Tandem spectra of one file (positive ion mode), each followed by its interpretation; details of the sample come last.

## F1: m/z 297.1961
297.1960 [100] (C19H25N2O+ precursor); 279.1855 [2] (C19H23N2+ loss of H2O); 254.1533 [7] (C17H20NO+ loss of C2H5N); 236.9835 [7]; 195.9600 [2]; 192.9618 [2];
177.9490 [2]; 158.0602 [6] (C10H8NO+ loss of C9H17N); 154.1225 [5] (C9H16NO+ loss of C10H9N); 144.0807 [15] (C10H10N+ loss of C9H15NO); 133.9591 [3]; 130.0656 [2] (C9H8N+ loss of C10H17NO);
124.1119 [2] (C8H14N+ loss of C11H11NO); 92.0273 [2]; 58.0658 [3] (C3H8N+)
Best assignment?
The ion is C19H25N2O+. Confidence 0.99.
Structure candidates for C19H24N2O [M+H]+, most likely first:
6% Corynantheol, C=CC1CN2CCc3c([nH]c4ccccc34)C2CC1CCO
5% 14-Isoeburnamine, CCC12CCCN3CCc4c(n(c5ccccc45)C(O)C1)C32
89% not listed

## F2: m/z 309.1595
309.1594 [100] (C19H21N2O2+ precursor); 188.9660 [3]; 184.0754 [3] (C12H10NO+ loss of C7H11NO); 172.0753 [2] (C11H10NO+ loss of C8H11NO); 170.9557 [3]; 156.0444 [6] (C10H6NO+ loss of C9H15NO);
136.1118 [8] (C9H14N+ loss of C10H7NO2); 130.0649 [2] (C9H8N+ loss of C10H13NO2); 128.0490 [2] (C9H6N+ loss of C10H15NO2); 121.0885 [6] (C8H11N+•); 101.0031 [3]; 92.0286 [3];
59.0497 [3] (C3H7O+)
Best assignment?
Best formula C19H20N2O2 as [M+H]+; not identified further.

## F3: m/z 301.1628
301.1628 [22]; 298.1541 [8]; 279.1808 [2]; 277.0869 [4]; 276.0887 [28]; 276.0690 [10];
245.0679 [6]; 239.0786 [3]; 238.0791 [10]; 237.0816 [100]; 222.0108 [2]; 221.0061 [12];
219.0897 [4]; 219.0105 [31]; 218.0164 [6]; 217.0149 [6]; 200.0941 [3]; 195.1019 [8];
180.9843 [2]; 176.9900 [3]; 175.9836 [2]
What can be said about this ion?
Not annotated.

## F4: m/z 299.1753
282.1847 [6]; 270.1842 [5]; 267.1488 [76] (C17H19N2O+ loss of CH4O); 239.1175 [5] (C15H15N2O+ loss of C3H8O); 221.9481 [11]; 215.9846 [5];
213.1022 [10] (C13H13N2O+ loss of C5H10O); 197.9738 [10]; 168.1383 [16] (C10H18NO+ loss of C8H5NO); 158.0963 [17] (C11H12N+ loss of C7H11NO2); 156.1382 [43] (C9H18NO+ loss of C9H5NO); 144.0807 [100] (C10H10N+ loss of C8H13NO2);
62.0191 [10]
Annotation?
Ion formula probably C18H23N2O2+. Confidence 0.80.

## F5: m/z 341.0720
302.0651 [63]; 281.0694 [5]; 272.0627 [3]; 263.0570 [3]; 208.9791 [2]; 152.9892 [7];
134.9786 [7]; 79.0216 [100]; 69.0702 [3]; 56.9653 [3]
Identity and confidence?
No confident match or formula.

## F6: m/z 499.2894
329.1591 [36] (C16H25O7+ loss of C10H18O2); 311.1483 [42] (C16H23O6+ loss of C10H20O3); 167.1064 [61] (C10H15O2+); 149.0959 [100] (C10H13O+); 135.1168 [22] (C10H15+); 121.1012 [21] (C9H13+);
93.0700 [20] (C7H9+); 81.0702 [31] (C6H9+)
What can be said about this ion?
The ion is C26H43O9+. Confidence 0.94.

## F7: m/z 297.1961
297.1953 [100] (C19H25N2O+ precursor); 236.9835 [6]; 195.9596 [2]; 166.1220 [2] (C10H16NO+ loss of C9H9N); 158.0959 [2] (C11H12N+ loss of C8H13NO); 154.1219 [4] (C9H16NO+ loss of C10H9N);
144.0804 [16] (C10H10N+ loss of C9H15NO); 133.9587 [2]; 130.0646 [2] (C9H8N+ loss of C10H17NO); 96.0806 [2] (C6H10N+)
Best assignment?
C19H25N2O+; most likely C19H24N2O as [M+H]+. No structure assigned. Confidence 0.95.
Structure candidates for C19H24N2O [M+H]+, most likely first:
19% Antirhine, C=CC(CO)C1CCN2CCc3c([nH]c4ccccc34)C2C1
8% Epiyohimbol, OC1CCC2CN3CCc4c([nH]c5ccccc45)C3CC2C1
8% Corynantheol, C=CC1CN2CCc3c([nH]c4ccccc34)C2CC1CCO
65% not listed

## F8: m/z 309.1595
309.1592 [100] (C19H21N2O2+ precursor); 292.1568 [1] (C19H20N2O+•); 291.1484 [2] (C19H19N2O+ loss of H2O); 184.0754 [8] (C12H10NO+ loss of C7H11NO); 172.0753 [3] (C11H10NO+ loss of C8H11NO); 170.9551 [1];
156.0804 [1] (C11H10N+ loss of C8H11NO2); 156.0442 [6] (C10H6NO+ loss of C9H15NO); 138.0913 [4] (C8H12NO+ loss of C11H9NO); 136.1118 [7] (C9H14N+ loss of C10H7NO2); 134.0962 [1] (C9H12N+ loss of C10H9NO2); 130.0650 [5] (C9H8N+ loss of C10H13NO2);
128.0493 [2] (C9H6N+ loss of C10H15NO2); 126.0915 [2] (C7H12NO+ loss of C12H9NO); 124.0755 [2] (C7H10NO+ loss of C12H11NO); 121.0884 [13] (C8H11N+•); 120.0806 [5] (C8H10N+ loss of C11H11NO2); 109.0886 [1];
108.0808 [4] (C7H10N+); 101.0031 [2]; 93.0701 [3] (C7H9+); 91.0544 [1] (C7H7+)
What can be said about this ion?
Formula C19H20N2O2 ([M+H]+), rings plus double bonds: 11. No structure assigned.

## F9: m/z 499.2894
329.1612 [32]; 311.1477 [43]; 293.1365 [12]; 167.1065 [35] (C10H15O2+); 149.0959 [100] (C10H13O+); 135.1166 [23] (C10H15+);
121.1007 [26] (C9H13+); 111.0439 [12] (C6H7O2+); 93.0699 [20] (C7H9+); 81.0700 [39] (C6H9+); 79.0546 [14] (C6H7+)
What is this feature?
The ion is C26H43O9+. Confidence 0.94.

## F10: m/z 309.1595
309.1595 [100] (C19H21N2O2+ precursor); 184.0758 [3] (C12H10NO+ loss of C7H11NO); 172.0753 [2] (C11H10NO+ loss of C8H11NO); 170.9552 [1]; 156.0442 [4] (C10H6NO+ loss of C9H15NO); 138.0911 [1] (C8H12NO+ loss of C11H9NO);
136.1120 [8] (C9H14N+ loss of C10H7NO2); 130.0651 [3] (C9H8N+ loss of C10H13NO2); 128.0493 [2] (C9H6N+ loss of C10H15NO2); 124.0758 [1] (C7H10NO+ loss of C12H11NO); 121.0885 [7] (C8H11N+•); 120.0807 [4] (C8H10N+ loss of C11H11NO2);
108.0807 [2] (C7H10N+); 101.0031 [1]; 93.0700 [3] (C7H9+); 81.0702 [1] (C6H9+); 59.0497 [1] (C3H7O+)
Best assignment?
Level 4: C19H20N2O2 | [M+H]+.

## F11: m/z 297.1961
297.1956 [100] (C19H25N2O+ precursor); 280.1693 [2] (C19H22NO+ loss of NH3); 279.1843 [1]; 268.1687 [2] (C18H22NO+ loss of CH3N); 236.9834 [4]; 195.9594 [1];
166.1222 [3]; 158.0962 [5] (C11H12N+ loss of C8H13NO); 154.1223 [8] (C9H16NO+ loss of C10H9N); 152.1068 [1]; 144.0806 [33] (C10H10N+ loss of C9H15NO); 133.9590 [1];
132.0806 [1]; 130.0649 [3] (C9H8N+ loss of C10H17NO); 110.0962 [1] (C7H12N+ loss of C12H13NO); 96.0808 [4] (C6H10N+); 81.0701 [1]
Identity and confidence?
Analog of Vintoperol (CCC1(CO)CCCN2CCc3c([nH]c4ccccc34)C21); mass difference +12.0000, +C. Formula C19H24N2O, [M+H]+. The link is tentative. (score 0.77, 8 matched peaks).

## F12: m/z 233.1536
233.1538 [29] (C15H21O2+ precursor); 215.1440 [3]; 209.9641 [4]; 187.1481 [25] (C14H19+ loss of CH2O2); 177.0913 [3]; 168.9617 [9];
159.1169 [100] (C12H15+ loss of C3H6O2); 157.1013 [5] (C12H13+ loss of C3H8O2); 153.0913 [4]; 150.9516 [10]; 145.1011 [11] (C11H13+ loss of C4H8O2); 131.0859 [8] (C10H11+ loss of C5H10O2);
119.0855 [4]; 117.0694 [6] (C9H9+ loss of C6H12O2); 107.0858 [6] (C8H11+ loss of C7H10O2); 95.0858 [4]; 93.0701 [4] (C7H9+ loss of C8H12O2); 84.9601 [4];
81.0702 [5] (C6H9+ loss of C9H12O2); 79.0216 [5]; 62.0192 [9]; 61.0114 [8]
What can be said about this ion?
The ion is C15H21O2+. Confidence 1.00.

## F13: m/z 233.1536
233.1535 [24] (C15H21O2+ precursor); 227.9751 [3]; 215.1425 [3]; 209.9652 [4]; 187.1479 [22] (C14H19+ loss of CH2O2); 168.9616 [10];
159.1167 [100] (C12H15+ loss of C3H6O2); 157.1012 [5] (C12H13+ loss of C3H8O2); 150.9512 [9]; 145.1011 [12] (C11H13+ loss of C4H8O2); 131.0855 [8] (C10H11+ loss of C5H10O2); 119.0855 [5] (C9H11+ loss of C6H10O2);
117.0694 [7] (C9H9+ loss of C6H12O2); 107.0854 [6] (C8H11+ loss of C7H10O2); 105.0697 [5] (C8H9+ loss of C7H12O2); 95.0855 [5] (C7H11+ loss of C8H10O2); 93.0701 [5] (C7H9+ loss of C8H12O2); 84.9599 [4];
81.0702 [6] (C6H9+ loss of C9H12O2); 63.0268 [4]; 62.0191 [8]; 61.0114 [7]
Annotation?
The ion is C15H21O2+. Confidence 1.00.
Structure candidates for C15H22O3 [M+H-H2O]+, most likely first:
11% 11-beta-H,13-dihydrosantamarine, CC1=CCC(O)C2(C)CCC3C(C)C(=O)OC3C12
3% 3alpha-Hydroxyartemisinic acid, CC1=CC2C(CC1O)C(C)=CCC2C(C)C(=O)O
86% not listed

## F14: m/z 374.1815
313.8838 [5]; 225.8854 [7]; 195.1016 [100] (C11H15O3+ loss of C6H13NO5); 180.0767 [11]; 163.0753 [39] (C10H11O2+); 154.0624 [35] (C8H10O3+•);
135.0800 [9] (C9H11O+); 107.0491 [8] (C7H7O+); 103.0544 [7] (C8H7+); 92.0278 [5]; 85.0289 [11] (C4H5O2+)
What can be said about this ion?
C17H28NO8+; most likely C17H24O8 as [M+NH4]+. No structure assigned. Confidence 0.98.

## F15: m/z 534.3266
329.1588 [68] (C16H25O7+); 311.1484 [53]; 167.1064 [56] (C10H15O2+); 149.0957 [100] (C10H13O+); 135.1170 [50] (C10H15+); 81.0700 [39] (C6H9+)
What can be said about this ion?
C26H48NO10+; most likely C26H44O10 as [M+NH4]+. No structure assigned. Confidence 1.00.

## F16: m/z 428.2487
145.0494 [50] (C6H9O4+); 133.0494 [92] (C5H9O4+); 115.0390 [100] (C5H7O3+); 97.0286 [76] (C5H5O2+); 92.0283 [45]; 87.0444 [63] (C4H7O2+);
85.0287 [53] (C4H5O2+); 69.0340 [55] (C4H5O+)
What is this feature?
C18H38NO10+; most likely C18H34O10 as [M+NH4]+. No structure assigned. Confidence 0.91.

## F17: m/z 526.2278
283.0810 [36] (C13H15O7+); 265.0705 [7] (C13H13O6+); 227.1274 [12] (C12H19O4+); 139.0386 [25] (C7H7O3+); 121.0282 [100] (C7H5O2+); 92.0262 [7]
Best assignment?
C25H36NO11+; most likely C25H32O11 as [M+NH4]+. No structure assigned. Confidence 0.99.
Structure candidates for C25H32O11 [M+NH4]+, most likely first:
19% O=C(O)CC1CCC(=O)C1CC=CCCOC1OC(COC(=O)c2ccc(O)cc2)C(O)C(O)C1O (in silico)
81% not listed

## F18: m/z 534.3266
329.1588 [35] (C16H25O7+); 311.1485 [30]; 293.1381 [12] (C16H21O5+); 167.1065 [34] (C10H15O2+); 149.0959 [100] (C10H13O+); 135.1165 [30] (C10H15+);
121.1007 [22] (C9H13+); 93.0698 [17] (C7H9+); 92.0292 [14]; 81.0701 [21] (C6H9+)
Identity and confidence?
C26H48NO10+; most likely C26H44O10 as [M+NH4]+. No structure assigned. Confidence 0.99.

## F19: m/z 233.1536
233.1533 [24] (C15H21O2+ precursor); 209.9652 [7]; 187.1480 [16] (C14H19+ loss of CH2O2); 180.9848 [5]; 168.9617 [21]; 159.1168 [100] (C12H15+ loss of C3H6O2);
150.9509 [25]; 145.1013 [8] (C11H13+ loss of C4H8O2); 131.0857 [13] (C10H11+ loss of C5H10O2); 117.0696 [6] (C9H9+ loss of C6H12O2); 107.0853 [7] (C8H11+ loss of C7H10O2); 84.9599 [6];
79.0216 [7]; 62.0192 [19]; 61.0113 [13]
What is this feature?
The ion is C15H21O2+. Confidence 1.00.
Structure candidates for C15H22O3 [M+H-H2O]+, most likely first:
11% 11-beta-H,13-dihydrosantamarine, CC1=CCC(O)C2(C)CCC3C(C)C(=O)OC3C12
3% 3alpha-Hydroxyartemisinic acid, CC1=CC2C(CC1O)C(C)=CCC2C(C)C(=O)O
86% not listed

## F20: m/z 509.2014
283.0805 [23] (C13H15O7+); 227.1274 [12] (C12H19O4+); 177.0546 [14] (C10H9O3+); 139.0387 [23] (C7H7O3+); 121.0281 [100] (C7H5O2+); 79.0214 [11]
What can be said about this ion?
The ion is C25H33O11+. Confidence 0.99.

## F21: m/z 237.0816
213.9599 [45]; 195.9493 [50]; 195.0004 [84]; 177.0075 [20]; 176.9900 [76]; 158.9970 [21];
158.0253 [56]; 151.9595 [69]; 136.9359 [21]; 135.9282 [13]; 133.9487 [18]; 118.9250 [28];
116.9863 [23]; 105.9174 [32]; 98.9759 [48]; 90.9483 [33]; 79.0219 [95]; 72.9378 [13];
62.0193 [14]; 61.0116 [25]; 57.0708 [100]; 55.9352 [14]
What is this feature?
Unassigned.

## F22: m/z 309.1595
309.1595 [100] (C19H21N2O2+ precursor); 291.1498 [1] (C19H19N2O+ loss of H2O); 188.9659 [1]; 184.0757 [5] (C12H10NO+ loss of C7H11NO); 172.0753 [3] (C11H10NO+ loss of C8H11NO); 170.9554 [1];
156.0444 [5] (C10H6NO+ loss of C9H15NO); 143.0724 [1]; 138.0914 [2] (C8H12NO+ loss of C11H9NO); 136.1122 [8] (C9H14N+ loss of C10H7NO2); 130.0649 [4] (C9H8N+ loss of C10H13NO2); 128.0491 [2] (C9H6N+ loss of C10H15NO2);
124.0756 [2] (C7H10NO+ loss of C12H11NO); 121.0885 [9] (C8H11N+•); 120.0808 [3] (C8H10N+ loss of C11H11NO2); 109.0884 [1]; 108.0807 [3] (C7H10N+); 105.0698 [1] (C8H9+);
101.0033 [1]; 93.0701 [2] (C7H9+); 91.0544 [1] (C7H7+); 82.0654 [1] (C5H8N+)
Best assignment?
Level 4: C19H20N2O2 | [M+H]+.

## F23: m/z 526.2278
283.0805 [48] (C13H15O7+); 265.0692 [15]; 227.1278 [21] (C12H19O4+); 139.0384 [19] (C7H7O3+); 121.0281 [100] (C7H5O2+)
Identity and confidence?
C25H36NO11+; most likely C25H32O11 as [M+NH4]+. No structure assigned. Class: Fatty Acyls. Confidence 0.99.
Structure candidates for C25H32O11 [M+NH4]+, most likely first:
19% O=C(O)CC1CCC(=O)C1CC=CCCOC1OC(COC(=O)c2ccc(O)cc2)C(O)C(O)C1O (in silico)
81% not listed

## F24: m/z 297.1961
297.1959 [100] (C19H25N2O+ precursor); 279.1848 [1] (C19H23N2+ loss of H2O); 279.1487 [2]; 268.1693 [1]; 236.9839 [7]; 195.9599 [3];
170.0954 [1]; 166.1228 [2] (C10H16NO+ loss of C9H9N); 158.0966 [6] (C11H12N+ loss of C8H13NO); 154.1224 [9] (C9H16NO+ loss of C10H9N); 152.1071 [2] (C9H14NO+ loss of C10H11N); 144.0808 [33] (C10H10N+ loss of C9H15NO);
133.9592 [2]; 130.0650 [2] (C9H8N+ loss of C10H17NO); 96.0811 [5] (C6H10N+); 92.0308 [1]; 92.0253 [1]; 79.0214 [1]
What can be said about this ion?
C19H25N2O+; most likely C19H24N2O as [M+H]+. No structure assigned. Confidence 0.94.
Structure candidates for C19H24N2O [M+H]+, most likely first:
19% Antirhine, C=CC(CO)C1CCN2CCc3c([nH]c4ccccc34)C2C1
8% Epiyohimbol, OC1CCC2CN3CCc4c([nH]c5ccccc45)C3CC2C1
8% Corynantheol, C=CC1CN2CCc3c([nH]c4ccccc34)C2CC1CCO
65% not listed

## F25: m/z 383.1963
383.1961 [68] (C22H27N2O4+ precursor); 222.1126 [9] (C12H16NO3+ loss of C10H11NO); 210.1119 [4]; 188.1070 [2]; 178.0859 [3]; 174.0913 [100] (C11H12NO+);
159.0682 [5]
Identity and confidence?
The ion is C22H27N2O4+. Confidence 1.00.
